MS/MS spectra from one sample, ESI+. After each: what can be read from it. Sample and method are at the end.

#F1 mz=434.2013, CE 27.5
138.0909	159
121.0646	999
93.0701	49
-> Formula only (level 4): C19H28O10, [M+NH4]+.
Annotated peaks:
- m/z 121.0646 C8H9O+
- m/z 93.0701 C7H9+

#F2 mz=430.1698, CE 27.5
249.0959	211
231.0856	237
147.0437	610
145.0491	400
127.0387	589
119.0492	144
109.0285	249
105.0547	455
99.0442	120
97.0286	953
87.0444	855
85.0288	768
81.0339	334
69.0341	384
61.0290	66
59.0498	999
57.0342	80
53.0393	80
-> C19H28NO10+; most likely C19H24O10 as [M+NH4]+. No structure assigned. Likely class: Organooxygen compounds.
Annotated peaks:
- m/z 249.0959 C10H17O7+
- m/z 231.0856 C10H15O6+
- m/z 147.0437 C9H7O2+
- m/z 145.0491 C6H9O4+
- m/z 127.0387 C6H7O3+
- m/z 119.0492 C8H7O+
- m/z 109.0285 C6H5O2+
- m/z 105.0547 C4H9O3+
- m/z 99.0442 C5H7O2+
- m/z 97.0286 C5H5O2+
- m/z 87.0444 C4H7O2+
- m/z 85.0288 C4H5O2+
- m/z 81.0339 C5H5O+
- m/z 69.0341 C4H5O+
- m/z 61.0290 C2H5O2+
- m/z 59.0498 C3H7O+
- m/z 57.0342 C3H5O+
- m/z 53.0393 C4H5+

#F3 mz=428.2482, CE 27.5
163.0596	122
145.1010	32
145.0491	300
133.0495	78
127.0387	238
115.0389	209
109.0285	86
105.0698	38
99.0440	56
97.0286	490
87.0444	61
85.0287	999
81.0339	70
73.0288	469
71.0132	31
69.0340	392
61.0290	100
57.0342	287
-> C18H38NO10+; most likely C18H34O10 as [M+NH4]+. No structure assigned.
Annotated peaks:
- m/z 163.0596 C6H11O5+
- m/z 145.0491 C6H9O4+
- m/z 133.0495 C5H9O4+
- m/z 127.0387 C6H7O3+
- m/z 115.0389 C5H7O3+
- m/z 109.0285 C6H5O2+
- m/z 99.0440 C5H7O2+
- m/z 97.0286 C5H5O2+
- m/z 87.0444 C4H7O2+
- m/z 85.0287 C4H5O2+
- m/z 81.0339 C5H5O+
- m/z 73.0288 C3H5O2+
- m/z 69.0340 C4H5O+
- m/z 61.0290 C2H5O2+
- m/z 57.0342 C3H5O+
Candidates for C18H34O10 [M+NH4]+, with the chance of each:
- 20% CCCCCCCOC1OC(COC2OCC(O)C(O)C2O)C(O)C(O)C1O (in silico)
- 80% other

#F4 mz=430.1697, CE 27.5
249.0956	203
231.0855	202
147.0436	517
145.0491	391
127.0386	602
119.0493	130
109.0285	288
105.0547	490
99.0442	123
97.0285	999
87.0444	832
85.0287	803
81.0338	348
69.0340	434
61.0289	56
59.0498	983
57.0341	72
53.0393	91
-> C19H28NO10+; most likely C19H24O10 as [M+NH4]+. No structure assigned. Likely class: Organooxygen compounds.
Annotated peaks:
- m/z 231.0855 C10H15O6+
- m/z 147.0436 C9H7O2+
- m/z 145.0491 C6H9O4+
- m/z 127.0386 C6H7O3+
- m/z 119.0493 C8H7O+
- m/z 109.0285 C6H5O2+
- m/z 105.0547 C4H9O3+
- m/z 99.0442 C5H7O2+
- m/z 97.0285 C5H5O2+
- m/z 87.0444 C4H7O2+
- m/z 85.0287 C4H5O2+
- m/z 81.0338 C5H5O+
- m/z 69.0340 C4H5O+
- m/z 61.0289 C2H5O2+
- m/z 59.0498 C3H7O+
- m/z 57.0341 C3H5O+
- m/z 53.0393 C4H5+

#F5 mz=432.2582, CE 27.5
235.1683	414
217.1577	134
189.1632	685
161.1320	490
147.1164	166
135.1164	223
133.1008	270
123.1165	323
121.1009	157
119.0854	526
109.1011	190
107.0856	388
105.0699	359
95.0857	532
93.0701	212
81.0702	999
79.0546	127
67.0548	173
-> C21H38NO8+; most likely C21H34O8 as [M+NH4]+. No structure assigned. Likely class: Prenol lipids.
Annotated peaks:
- m/z 235.1683 C15H23O2+
- m/z 217.1577 C15H21O+
- m/z 189.1632 C14H21+
- m/z 161.1320 C12H17+
- m/z 147.1164 C11H15+
- m/z 135.1164 C10H15+
- m/z 133.1008 C10H13+
- m/z 123.1165 C9H15+
- m/z 121.1009 C9H13+
- m/z 119.0854 C9H11+
- m/z 109.1011 C8H13+
- m/z 107.0856 C8H11+
- m/z 105.0699 C8H9+
- m/z 95.0857 C7H11+
- m/z 93.0701 C7H9+
- m/z 81.0702 C6H9+
- m/z 79.0546 C6H7+
- m/z 67.0548 C5H7+

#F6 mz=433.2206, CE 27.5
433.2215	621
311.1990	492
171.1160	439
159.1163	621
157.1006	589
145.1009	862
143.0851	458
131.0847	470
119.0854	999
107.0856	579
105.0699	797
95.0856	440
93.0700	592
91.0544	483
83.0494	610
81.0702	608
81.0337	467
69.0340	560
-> Composition C24H33O7+; not identified further.
Annotated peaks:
- m/z 433.2215 C24H33O7+ (precursor)
- m/z 171.1160 C13H15+
- m/z 159.1163 C12H15+
- m/z 157.1006 C12H13+
- m/z 145.1009 C11H13+
- m/z 143.0851 C11H11+
- m/z 131.0847 C10H11+
- m/z 119.0854 C9H11+
- m/z 107.0856 C8H11+
- m/z 105.0699 C8H9+
- m/z 95.0856 C7H11+
- m/z 93.0700 C7H9+
- m/z 91.0544 C7H7+
- m/z 83.0494 C5H7O+
- m/z 81.0702 C6H9+
- m/z 81.0337 C5H5O+
- m/z 69.0340 C4H5O+

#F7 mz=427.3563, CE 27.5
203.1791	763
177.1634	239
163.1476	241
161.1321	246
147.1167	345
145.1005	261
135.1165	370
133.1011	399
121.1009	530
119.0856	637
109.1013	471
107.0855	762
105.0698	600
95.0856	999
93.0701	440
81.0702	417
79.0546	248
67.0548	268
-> Composition C29H47O2+; not identified further. Likely class: Prenol lipids.
Annotated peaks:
- m/z 203.1791 C15H23+
- m/z 177.1634 C13H21+
- m/z 163.1476 C12H19+
- m/z 161.1321 C12H17+
- m/z 147.1167 C11H15+
- m/z 145.1005 C11H13+
- m/z 135.1165 C10H15+
- m/z 133.1011 C10H13+
- m/z 121.1009 C9H13+
- m/z 119.0856 C9H11+
- m/z 109.1013 C8H13+
- m/z 107.0855 C8H11+
- m/z 105.0698 C8H9+
- m/z 95.0856 C7H11+
- m/z 93.0701 C7H9+
- m/z 81.0702 C6H9+
- m/z 79.0546 C6H7+
- m/z 67.0548 C5H7+

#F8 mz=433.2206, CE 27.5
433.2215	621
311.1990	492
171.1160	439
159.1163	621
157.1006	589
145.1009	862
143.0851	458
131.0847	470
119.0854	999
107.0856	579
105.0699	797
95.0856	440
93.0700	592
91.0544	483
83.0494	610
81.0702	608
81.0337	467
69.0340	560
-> Composition C24H33O7+; not identified further.
Annotated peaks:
- m/z 433.2215 C24H33O7+ (precursor)
- m/z 171.1160 C13H15+
- m/z 159.1163 C12H15+
- m/z 157.1006 C12H13+
- m/z 145.1009 C11H13+
- m/z 143.0851 C11H11+
- m/z 131.0847 C10H11+
- m/z 119.0854 C9H11+
- m/z 107.0856 C8H11+
- m/z 105.0699 C8H9+
- m/z 95.0856 C7H11+
- m/z 93.0700 C7H9+
- m/z 91.0544 C7H7+
- m/z 83.0494 C5H7O+
- m/z 81.0702 C6H9+
- m/z 81.0337 C5H5O+
- m/z 69.0340 C4H5O+

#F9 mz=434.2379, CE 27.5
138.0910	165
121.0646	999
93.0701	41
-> Formula C20H32O9 ([M+NH4]+), rings plus double bonds: 5. No structure assigned.
Annotated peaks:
- m/z 121.0646 C8H9O+
- m/z 93.0701 C7H9+

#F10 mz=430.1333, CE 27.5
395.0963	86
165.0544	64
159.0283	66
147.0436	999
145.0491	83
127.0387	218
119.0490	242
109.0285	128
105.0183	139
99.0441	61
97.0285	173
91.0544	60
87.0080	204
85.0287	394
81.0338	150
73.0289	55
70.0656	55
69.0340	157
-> Composition C18H24NO11+; not identified further. Likely class: Organooxygen compounds.
Annotated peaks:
- m/z 395.0963 C18H19O10+ (H2O + NH3 lost)
- m/z 165.0544 C9H9O3+
- m/z 159.0283 C6H7O5+
- m/z 147.0436 C9H7O2+
- m/z 145.0491 C6H9O4+
- m/z 127.0387 C6H7O3+
- m/z 119.0490 C8H7O+
- m/z 109.0285 C6H5O2+
- m/z 105.0183 C3H5O4+
- m/z 99.0441 C5H7O2+
- m/z 97.0285 C5H5O2+
- m/z 91.0544 C7H7+
- m/z 87.0080 C3H3O3+
- m/z 85.0287 C4H5O2+
- m/z 81.0338 C5H5O+
- m/z 73.0289 C3H5O2+
- m/z 69.0340 C4H5O+

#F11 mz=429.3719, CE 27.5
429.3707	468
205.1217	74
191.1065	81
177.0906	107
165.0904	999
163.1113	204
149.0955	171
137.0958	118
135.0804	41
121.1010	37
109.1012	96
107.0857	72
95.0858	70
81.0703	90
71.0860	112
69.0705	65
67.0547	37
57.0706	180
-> Composition C29H49O2+; not identified further. Likely class: Prenol lipids.
Annotated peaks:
- m/z 429.3707 C29H49O2+ (precursor)
- m/z 205.1217 C13H17O2+
- m/z 191.1065 C12H15O2+
- m/z 177.0906 C11H13O2+
- m/z 165.0904 C10H13O2+
- m/z 163.1113 C11H15O+
- m/z 149.0955 C10H13O+
- m/z 137.0958 C9H13O+
- m/z 135.0804 C9H11O+
- m/z 109.1012 C8H13+
- m/z 107.0857 C8H11+
- m/z 95.0858 C7H11+
- m/z 81.0703 C6H9+
- m/z 71.0860 C5H11+
- m/z 69.0705 C5H9+
- m/z 57.0706 C4H9+
Candidates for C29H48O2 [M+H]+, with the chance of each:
- 26% Cc1c(C)c2c(c(C)c1O)CCC(C)(C=CCC(C)CCCC(C)CCCC(C)C)O2
- 74% other

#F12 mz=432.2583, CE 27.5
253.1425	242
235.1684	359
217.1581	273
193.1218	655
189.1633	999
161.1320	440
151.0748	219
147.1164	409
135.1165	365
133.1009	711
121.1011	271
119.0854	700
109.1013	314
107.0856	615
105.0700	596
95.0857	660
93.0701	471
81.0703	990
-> C21H38NO8+; most likely C21H34O8 as [M+NH4]+. No structure assigned.
Annotated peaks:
- m/z 253.1425 C14H21O4+
- m/z 235.1684 C15H23O2+
- m/z 217.1581 C15H21O+
- m/z 193.1218 C12H17O2+
- m/z 189.1633 C14H21+
- m/z 161.1320 C12H17+
- m/z 151.0748 C9H11O2+
- m/z 147.1164 C11H15+
- m/z 135.1165 C10H15+
- m/z 133.1009 C10H13+
- m/z 121.1011 C9H13+
- m/z 119.0854 C9H11+
- m/z 109.1013 C8H13+
- m/z 107.0856 C8H11+
- m/z 105.0700 C8H9+
- m/z 95.0857 C7H11+
- m/z 93.0701 C7H9+
- m/z 81.0703 C6H9+

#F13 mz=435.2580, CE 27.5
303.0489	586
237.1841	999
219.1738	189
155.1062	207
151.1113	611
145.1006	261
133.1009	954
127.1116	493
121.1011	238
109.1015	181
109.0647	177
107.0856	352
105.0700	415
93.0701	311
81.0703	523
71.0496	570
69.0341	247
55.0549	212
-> C21H39O9+; most likely C21H38O9 as [M+H]+. No structure assigned.
Annotated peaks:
- m/z 237.1841 C15H25O2+
- m/z 219.1738 C15H23O+
- m/z 155.1062 C9H15O2+
- m/z 151.1113 C10H15O+
- m/z 145.1006 C11H13+
- m/z 133.1009 C10H13+
- m/z 127.1116 C8H15O+
- m/z 121.1011 C9H13+
- m/z 109.1015 C8H13+
- m/z 109.0647 C7H9O+
- m/z 107.0856 C8H11+
- m/z 105.0700 C8H9+
- m/z 93.0701 C7H9+
- m/z 81.0703 C6H9+
- m/z 71.0496 C4H7O+
- m/z 69.0341 C4H5O+
- m/z 55.0549 C4H7+

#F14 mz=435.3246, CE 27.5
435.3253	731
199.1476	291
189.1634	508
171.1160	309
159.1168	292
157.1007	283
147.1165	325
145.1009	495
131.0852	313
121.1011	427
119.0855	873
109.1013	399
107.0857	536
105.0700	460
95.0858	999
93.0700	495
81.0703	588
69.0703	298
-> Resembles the [M+H-H2O]+ spectrum of Ursolic acid (CC1CCC2(C(=O)O)CCC3(C)C(=CCC4C5(C)CCC(O)C(C)(C)C5CCC43C)C2C1C, m/z 439.3571); the precursor differs by -H4. That gives C30H43O2+. The link is tentative.
Annotated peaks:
- m/z 435.3253 C30H43O2+ (precursor)
- m/z 199.1476 C15H19+
- m/z 189.1634 C14H21+
- m/z 171.1160 C13H15+
- m/z 159.1168 C12H15+
- m/z 157.1007 C12H13+
- m/z 147.1165 C11H15+
- m/z 145.1009 C11H13+
- m/z 131.0852 C10H11+
- m/z 121.1011 C9H13+
- m/z 119.0855 C9H11+
- m/z 109.1013 C8H13+
- m/z 107.0857 C8H11+
- m/z 105.0700 C8H9+
- m/z 95.0858 C7H11+
- m/z 93.0700 C7H9+
- m/z 81.0703 C6H9+
- m/z 69.0703 C5H9+

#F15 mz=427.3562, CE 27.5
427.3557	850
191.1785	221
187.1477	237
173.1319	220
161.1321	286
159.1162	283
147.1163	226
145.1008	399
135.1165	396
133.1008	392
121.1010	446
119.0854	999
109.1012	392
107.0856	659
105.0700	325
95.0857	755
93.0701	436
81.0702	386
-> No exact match. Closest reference: 22-Hydoxy-2-hopen-1-one, CC(C)(O)C1CCC2(C)C1CCC1(C)C2CCC2C3(C)C(=O)C=CC(C)(C)C3CCC21C ([M+H]+ 441.3727), shifted by -14.0157 (-CH2). Likely C29H46O2, observed as [M+H]+. Most simply one CH2 fewer (demethylated form or lower homolog), position undetermined.
Annotated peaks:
- m/z 427.3557 C29H47O2+ (precursor)
- m/z 191.1785 C14H23+
- m/z 187.1477 C14H19+
- m/z 173.1319 C13H17+
- m/z 161.1321 C12H17+
- m/z 159.1162 C12H15+
- m/z 147.1163 C11H15+
- m/z 145.1008 C11H13+
- m/z 135.1165 C10H15+
- m/z 133.1008 C10H13+
- m/z 121.1010 C9H13+
- m/z 119.0854 C9H11+
- m/z 109.1012 C8H13+
- m/z 107.0856 C8H11+
- m/z 105.0700 C8H9+
- m/z 95.0857 C7H11+
- m/z 93.0701 C7H9+
- m/z 81.0702 C6H9+

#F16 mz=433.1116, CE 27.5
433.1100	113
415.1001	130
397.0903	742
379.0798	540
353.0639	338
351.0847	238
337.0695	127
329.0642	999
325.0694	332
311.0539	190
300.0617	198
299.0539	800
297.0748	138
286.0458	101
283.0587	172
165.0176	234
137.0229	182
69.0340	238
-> Level 3: related to the [M+H-H2O]+ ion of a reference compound, O=C1c2c(O)cc(O)cc2OC(c2ccc(O)c(OC3OC(CO)C(O)C(O)C3O)c2)C1O, with -O (-15.9949 Da). That gives C21H21O10+. Treat the relationship as a lead only.
Annotated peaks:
- m/z 433.1100 C21H21O10+ (precursor)
- m/z 397.0903 C21H17O8+ (2 H2O lost)
- m/z 379.0798 C21H15O7+ (3 H2O lost)
- m/z 353.0639 C19H13O7+ (C2H8O3 lost)
- m/z 337.0695 C19H13O6+ (C2H8O4 lost)
- m/z 329.0642 C17H13O7+
- m/z 325.0694 C18H13O6+
- m/z 311.0539 C17H11O6+
- m/z 300.0617 C16H12O6+•
- m/z 299.0539 C16H11O6+
- m/z 297.0748 C17H13O5+
- m/z 165.0176 C8H5O4+
- m/z 137.0229 C7H5O3+

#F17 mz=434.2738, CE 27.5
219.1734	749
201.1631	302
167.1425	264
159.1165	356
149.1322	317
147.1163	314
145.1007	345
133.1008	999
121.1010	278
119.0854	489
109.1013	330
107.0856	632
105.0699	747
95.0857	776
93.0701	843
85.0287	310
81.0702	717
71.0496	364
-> C21H40NO8+; most likely C21H36O8 as [M+NH4]+. No structure assigned.
Annotated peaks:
- m/z 219.1734 C15H23O+
- m/z 201.1631 C15H21+
- m/z 167.1425 C11H19O+
- m/z 159.1165 C12H15+
- m/z 149.1322 C11H17+
- m/z 147.1163 C11H15+
- m/z 145.1007 C11H13+
- m/z 133.1008 C10H13+
- m/z 121.1010 C9H13+
- m/z 119.0854 C9H11+
- m/z 109.1013 C8H13+
- m/z 107.0856 C8H11+
- m/z 105.0699 C8H9+
- m/z 95.0857 C7H11+
- m/z 93.0701 C7H9+
- m/z 85.0287 C4H5O2+
- m/z 81.0702 C6H9+
- m/z 71.0496 C4H7O+

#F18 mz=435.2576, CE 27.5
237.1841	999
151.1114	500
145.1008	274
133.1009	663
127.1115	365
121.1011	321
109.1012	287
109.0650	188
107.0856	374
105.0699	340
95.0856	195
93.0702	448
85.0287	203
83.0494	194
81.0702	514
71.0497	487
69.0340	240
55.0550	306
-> C21H39O9+; most likely C21H38O9 as [M+H]+. No structure assigned.
Annotated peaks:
- m/z 237.1841 C15H25O2+
- m/z 151.1114 C10H15O+
- m/z 145.1008 C11H13+
- m/z 133.1009 C10H13+
- m/z 127.1115 C8H15O+
- m/z 121.1011 C9H13+
- m/z 109.1012 C8H13+
- m/z 109.0650 C7H9O+
- m/z 107.0856 C8H11+
- m/z 105.0699 C8H9+
- m/z 95.0856 C7H11+
- m/z 93.0702 C7H9+
- m/z 85.0287 C4H5O2+
- m/z 83.0494 C5H7O+
- m/z 81.0702 C6H9+
- m/z 71.0497 C4H7O+
- m/z 69.0340 C4H5O+
- m/z 55.0550 C4H7+

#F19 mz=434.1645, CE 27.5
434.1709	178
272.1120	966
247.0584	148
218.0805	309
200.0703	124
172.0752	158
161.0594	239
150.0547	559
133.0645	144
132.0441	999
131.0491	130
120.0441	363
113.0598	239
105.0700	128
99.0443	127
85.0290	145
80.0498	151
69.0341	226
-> The ion is best explained as C18H28NO11+.
Annotated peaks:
- m/z 272.1120 C12H18NO6+
- m/z 218.0805 C12H12NO3+
- m/z 200.0703 C12H10NO2+
- m/z 172.0752 C11H10NO+
- m/z 161.0594 C10H9O2+
- m/z 150.0547 C8H8NO2+
- m/z 133.0645 C9H9O+
- m/z 131.0491 C9H7O+
- m/z 113.0598 C6H9O2+
- m/z 105.0700 C8H9+
- m/z 99.0443 C5H7O2+
- m/z 85.0290 C4H5O2+
- m/z 69.0341 C4H5O+

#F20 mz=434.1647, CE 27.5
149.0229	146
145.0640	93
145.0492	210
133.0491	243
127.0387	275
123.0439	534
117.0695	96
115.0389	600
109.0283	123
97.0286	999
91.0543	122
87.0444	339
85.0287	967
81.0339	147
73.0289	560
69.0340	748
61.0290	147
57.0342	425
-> C18H28NO11+; most likely C18H24O11 as [M+NH4]+. No structure assigned. Likely class: Organooxygen compounds.
Annotated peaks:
- m/z 149.0229 C8H5O3+
- m/z 145.0640 C10H9O+
- m/z 145.0492 C6H9O4+
- m/z 133.0491 C5H9O4+
- m/z 127.0387 C6H7O3+
- m/z 123.0439 C7H7O2+
- m/z 117.0695 C9H9+
- m/z 115.0389 C5H7O3+
- m/z 109.0283 C6H5O2+
- m/z 97.0286 C5H5O2+
- m/z 91.0543 C7H7+
- m/z 87.0444 C4H7O2+
- m/z 85.0287 C4H5O2+
- m/z 81.0339 C5H5O+
- m/z 73.0289 C3H5O2+
- m/z 69.0340 C4H5O+
- m/z 61.0290 C2H5O2+
- m/z 57.0342 C3H5O+
Candidates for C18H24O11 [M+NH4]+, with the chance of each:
- 49% O=C(OC1OC(COC2OCC(O)C(O)C2O)C(O)C(O)C1O)c1ccccc1
- 7% Paeonicluside, O=Cc1ccccc1OC1OC(COC2OCC(O)C(O)C2O)C(O)C(O)C1O
- 44% other

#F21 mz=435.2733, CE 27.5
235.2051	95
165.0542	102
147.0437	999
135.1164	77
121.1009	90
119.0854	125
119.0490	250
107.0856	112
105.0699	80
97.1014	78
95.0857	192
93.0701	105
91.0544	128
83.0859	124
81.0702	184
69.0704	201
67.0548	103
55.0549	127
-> C25H39O6+; most likely C25H38O6 as [M+H]+. No structure assigned.
Annotated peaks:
- m/z 235.2051 C16H27O+
- m/z 165.0542 C9H9O3+
- m/z 147.0437 C9H7O2+
- m/z 135.1164 C10H15+
- m/z 121.1009 C9H13+
- m/z 119.0854 C9H11+
- m/z 119.0490 C8H7O+
- m/z 107.0856 C8H11+
- m/z 105.0699 C8H9+
- m/z 97.1014 C7H13+
- m/z 95.0857 C7H11+
- m/z 93.0701 C7H9+
- m/z 91.0544 C7H7+
- m/z 83.0859 C6H11+
- m/z 81.0702 C6H9+
- m/z 69.0704 C5H9+
- m/z 67.0548 C5H7+
- m/z 55.0549 C4H7+

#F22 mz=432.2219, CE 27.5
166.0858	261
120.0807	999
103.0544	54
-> Level 4: C20H34NO9+.
Annotated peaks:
- m/z 166.0858 C9H12NO2+
- m/z 103.0544 C8H7+

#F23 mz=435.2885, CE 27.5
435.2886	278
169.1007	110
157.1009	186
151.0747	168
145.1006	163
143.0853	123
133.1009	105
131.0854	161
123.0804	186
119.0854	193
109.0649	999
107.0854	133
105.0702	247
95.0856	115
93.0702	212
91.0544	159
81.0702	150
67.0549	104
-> Composition C29H39O3+; not identified further.
Annotated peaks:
- m/z 435.2886 C29H39O3+ (precursor)
- m/z 169.1007 C13H13+
- m/z 157.1009 C12H13+
- m/z 151.0747 C9H11O2+
- m/z 145.1006 C11H13+
- m/z 143.0853 C11H11+
- m/z 133.1009 C10H13+
- m/z 131.0854 C10H11+
- m/z 123.0804 C8H11O+
- m/z 119.0854 C9H11+
- m/z 109.0649 C7H9O+
- m/z 107.0854 C8H11+
- m/z 105.0702 C8H9+
- m/z 95.0856 C7H11+
- m/z 93.0702 C7H9+
- m/z 91.0544 C7H7+
- m/z 81.0702 C6H9+
- m/z 67.0549 C5H7+

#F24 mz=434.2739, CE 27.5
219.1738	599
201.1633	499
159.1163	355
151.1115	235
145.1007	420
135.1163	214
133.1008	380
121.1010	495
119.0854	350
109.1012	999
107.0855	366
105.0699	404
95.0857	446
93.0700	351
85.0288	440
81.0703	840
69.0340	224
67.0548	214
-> C21H40NO8+; most likely C21H36O8 as [M+NH4]+. No structure assigned. Likely class: Prenol lipids.
Annotated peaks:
- m/z 219.1738 C15H23O+
- m/z 201.1633 C15H21+
- m/z 159.1163 C12H15+
- m/z 151.1115 C10H15O+
- m/z 145.1007 C11H13+
- m/z 135.1163 C10H15+
- m/z 133.1008 C10H13+
- m/z 121.1010 C9H13+
- m/z 119.0854 C9H11+
- m/z 109.1012 C8H13+
- m/z 107.0855 C8H11+
- m/z 105.0699 C8H9+
- m/z 95.0857 C7H11+
- m/z 93.0700 C7H9+
- m/z 85.0288 C4H5O2+
- m/z 81.0703 C6H9+
- m/z 69.0340 C4H5O+
- m/z 67.0548 C5H7+

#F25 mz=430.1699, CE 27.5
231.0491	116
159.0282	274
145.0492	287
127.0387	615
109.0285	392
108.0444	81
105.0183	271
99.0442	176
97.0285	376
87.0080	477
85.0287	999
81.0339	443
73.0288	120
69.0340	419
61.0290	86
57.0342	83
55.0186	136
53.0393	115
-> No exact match. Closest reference: a known compound, Cc1cc(OC2OC(COC(=O)CC(=O)O)C(O)C(O)C2O)c(C(C)C)cc1O ([M+NH4]+ 432.1864), shifted by -2.0157 (-H2). Formula C19H24O10, [M+NH4]+.
Annotated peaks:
- m/z 231.0491 C9H11O7+
- m/z 159.0282 C6H7O5+
- m/z 145.0492 C6H9O4+
- m/z 127.0387 C6H7O3+
- m/z 109.0285 C6H5O2+
- m/z 108.0444 C6H6NO+
- m/z 105.0183 C3H5O4+
- m/z 99.0442 C5H7O2+
- m/z 97.0285 C5H5O2+
- m/z 87.0080 C3H3O3+
- m/z 85.0287 C4H5O2+
- m/z 81.0339 C5H5O+
- m/z 73.0288 C3H5O2+
- m/z 69.0340 C4H5O+
- m/z 61.0290 C2H5O2+
- m/z 57.0342 C3H5O+
- m/z 55.0186 C3H3O+
- m/z 53.0393 C4H5+

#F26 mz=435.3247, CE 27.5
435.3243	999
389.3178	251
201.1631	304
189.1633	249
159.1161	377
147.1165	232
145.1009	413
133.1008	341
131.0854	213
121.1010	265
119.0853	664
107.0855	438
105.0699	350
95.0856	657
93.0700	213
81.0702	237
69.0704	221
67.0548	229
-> Composition C30H43O2+; not identified further. Likely class: Prenol lipids.
Annotated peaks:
- m/z 435.3243 C30H43O2+ (precursor)
- m/z 201.1631 C15H21+
- m/z 189.1633 C14H21+
- m/z 159.1161 C12H15+
- m/z 147.1165 C11H15+
- m/z 145.1009 C11H13+
- m/z 133.1008 C10H13+
- m/z 131.0854 C10H11+
- m/z 121.1010 C9H13+
- m/z 119.0853 C9H11+
- m/z 107.0855 C8H11+
- m/z 105.0699 C8H9+
- m/z 95.0856 C7H11+
- m/z 93.0700 C7H9+
- m/z 81.0702 C6H9+
- m/z 69.0704 C5H9+
- m/z 67.0548 C5H7+

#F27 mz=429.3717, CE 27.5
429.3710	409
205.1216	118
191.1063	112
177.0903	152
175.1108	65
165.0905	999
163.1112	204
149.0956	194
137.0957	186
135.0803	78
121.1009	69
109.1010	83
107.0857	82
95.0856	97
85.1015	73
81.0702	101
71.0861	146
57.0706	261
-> Composition C29H49O2+; not identified further.
Annotated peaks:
- m/z 429.3710 C29H49O2+ (precursor)
- m/z 205.1216 C13H17O2+
- m/z 191.1063 C12H15O2+
- m/z 177.0903 C11H13O2+
- m/z 175.1108 C12H15O+
- m/z 165.0905 C10H13O2+
- m/z 163.1112 C11H15O+
- m/z 149.0956 C10H13O+
- m/z 137.0957 C9H13O+
- m/z 135.0803 C9H11O+
- m/z 121.1009 C9H13+
- m/z 109.1010 C8H13+
- m/z 107.0857 C8H11+
- m/z 95.0856 C7H11+
- m/z 85.1015 C6H13+
- m/z 81.0702 C6H9+
- m/z 71.0861 C5H11+
- m/z 57.0706 C4H9+

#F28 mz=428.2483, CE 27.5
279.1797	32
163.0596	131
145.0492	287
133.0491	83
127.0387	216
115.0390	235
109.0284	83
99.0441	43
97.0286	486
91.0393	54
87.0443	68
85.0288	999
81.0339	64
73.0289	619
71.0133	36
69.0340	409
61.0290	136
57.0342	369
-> C18H38NO10+; most likely C18H34O10 as [M+NH4]+. No structure assigned. Likely class: Fatty Acyls.
Annotated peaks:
- m/z 163.0596 C6H11O5+
- m/z 145.0492 C6H9O4+
- m/z 133.0491 C5H9O4+
- m/z 127.0387 C6H7O3+
- m/z 115.0390 C5H7O3+
- m/z 109.0284 C6H5O2+
- m/z 99.0441 C5H7O2+
- m/z 97.0286 C5H5O2+
- m/z 91.0393 C3H7O3+
- m/z 87.0443 C4H7O2+
- m/z 85.0288 C4H5O2+
- m/z 81.0339 C5H5O+
- m/z 73.0289 C3H5O2+
- m/z 69.0340 C4H5O+
- m/z 61.0290 C2H5O2+
- m/z 57.0342 C3H5O+
Candidates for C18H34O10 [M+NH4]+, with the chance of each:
- 20% CCCCCCCOC1OC(COC2OCC(O)C(O)C2O)C(O)C(O)C1O (in silico)
- 80% other

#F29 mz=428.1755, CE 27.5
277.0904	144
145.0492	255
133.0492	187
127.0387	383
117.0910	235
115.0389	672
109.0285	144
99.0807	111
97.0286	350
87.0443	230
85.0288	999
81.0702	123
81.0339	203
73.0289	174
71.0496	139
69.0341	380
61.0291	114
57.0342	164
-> C16H30NO12+; most likely C16H26O12 as [M+NH4]+. No structure assigned.
Annotated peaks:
- m/z 145.0492 C6H9O4+
- m/z 133.0492 C5H9O4+
- m/z 127.0387 C6H7O3+
- m/z 117.0910 C6H13O2+
- m/z 115.0389 C5H7O3+
- m/z 109.0285 C6H5O2+
- m/z 99.0807 C6H11O+
- m/z 97.0286 C5H5O2+
- m/z 87.0443 C4H7O2+
- m/z 85.0288 C4H5O2+
- m/z 81.0702 C6H9+
- m/z 81.0339 C5H5O+
- m/z 73.0289 C3H5O2+
- m/z 71.0496 C4H7O+
- m/z 69.0341 C4H5O+
- m/z 61.0291 C2H5O2+
- m/z 57.0342 C3H5O+

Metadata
Study organism: Nerium oleander
Mass spectrometer: Q Exactive
Title: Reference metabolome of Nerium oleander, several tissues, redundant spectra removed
